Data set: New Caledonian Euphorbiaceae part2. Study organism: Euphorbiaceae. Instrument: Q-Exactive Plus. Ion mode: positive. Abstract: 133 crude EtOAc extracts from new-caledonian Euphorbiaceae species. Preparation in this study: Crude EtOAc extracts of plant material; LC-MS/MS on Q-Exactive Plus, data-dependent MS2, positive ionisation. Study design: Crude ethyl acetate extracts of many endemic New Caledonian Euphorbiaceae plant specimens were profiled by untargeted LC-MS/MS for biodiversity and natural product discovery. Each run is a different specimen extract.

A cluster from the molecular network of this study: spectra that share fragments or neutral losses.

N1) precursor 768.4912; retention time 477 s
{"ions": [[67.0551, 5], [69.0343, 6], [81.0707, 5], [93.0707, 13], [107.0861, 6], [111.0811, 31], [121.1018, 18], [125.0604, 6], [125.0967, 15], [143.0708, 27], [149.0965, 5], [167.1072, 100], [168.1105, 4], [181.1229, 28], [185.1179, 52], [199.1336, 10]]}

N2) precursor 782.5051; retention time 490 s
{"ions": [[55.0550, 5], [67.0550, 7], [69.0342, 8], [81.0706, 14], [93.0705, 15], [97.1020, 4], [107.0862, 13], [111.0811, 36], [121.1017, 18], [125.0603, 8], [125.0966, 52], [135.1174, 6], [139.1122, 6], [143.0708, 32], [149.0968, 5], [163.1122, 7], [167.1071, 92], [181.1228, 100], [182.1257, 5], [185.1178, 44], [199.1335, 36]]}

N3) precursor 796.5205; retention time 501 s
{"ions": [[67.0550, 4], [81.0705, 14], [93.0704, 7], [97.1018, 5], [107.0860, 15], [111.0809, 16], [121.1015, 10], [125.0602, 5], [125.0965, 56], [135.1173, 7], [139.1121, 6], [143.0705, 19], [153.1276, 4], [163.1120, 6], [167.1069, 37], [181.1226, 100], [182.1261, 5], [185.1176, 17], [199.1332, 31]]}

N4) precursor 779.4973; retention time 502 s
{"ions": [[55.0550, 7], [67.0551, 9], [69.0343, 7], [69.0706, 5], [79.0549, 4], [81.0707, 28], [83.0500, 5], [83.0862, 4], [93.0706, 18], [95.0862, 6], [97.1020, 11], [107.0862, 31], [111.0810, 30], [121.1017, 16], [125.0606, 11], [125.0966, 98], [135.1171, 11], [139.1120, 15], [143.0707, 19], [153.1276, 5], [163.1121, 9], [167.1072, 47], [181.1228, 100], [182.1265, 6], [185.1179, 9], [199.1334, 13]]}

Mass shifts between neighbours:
N4 to N3: +17.0233, +H3N
N2 to N3: +14.0154, +CH2
N1 to N3: +28.0293, +C2H4

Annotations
N3: [M+NH4]+ of Trinactin (C43H70O12); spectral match. C1(C)C(=O)OC(CC)CC2CCC(O2)C(C)C(=O)OC(CC)CC2CCC(O2)C(C)C(=O)OC(CC)CC2CCC(O2)C(C)C(=O)OC(C)CC2CCC1O2. Compound class: Macrolides and analogues.
N4: Level 3: C43H70O12 | [M+H]+ | Trinactin or isomer | CCC1CC2CCC(O2)C(C)C(=O)OC(CC)CC2CCC(O2)C(C)C(=O)OC(CC)CC2CCC(O2)C(C)C(=O)OC(C)CC2CCC(O2)C(C)C(=O)O1. Compound class: Phenylpropanoids and polyketides / Macrolides and analogues.
N2: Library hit: Dinactin; C42H68O12; [M+NH4]+; CCC1CC2CCC(O2)C(C)C(=O)OC(C)CC2CCC(O2)C(C)C(=O)OC(CC)CC2CCC(O2)C(C)C(=O)OC(C)CC2CCC(O2)C(C)C(=O)O1. A positional isomer or stereoisomer could give the same spectrum. Belongs to Phenylpropanoids and polyketides > Macrolides and analogues.
N1: Main product ions: 185.1179 C10H17O3+, 167.1072 C10H15O2+. [M+NH4]+, C41H66O12, CCC1CC2CCC(O2)C(C)C(=O)OC(C)CC2CCC(O2)C(C)C(=O)OC(C)CC2CCC(O2)C(C)C(=O)OC(C)CC2CCC(O2)C(C)C(=O)O1, Monactin [level 2]. Belongs to Phenylpropanoids and polyketides / Macrolides and analogues.
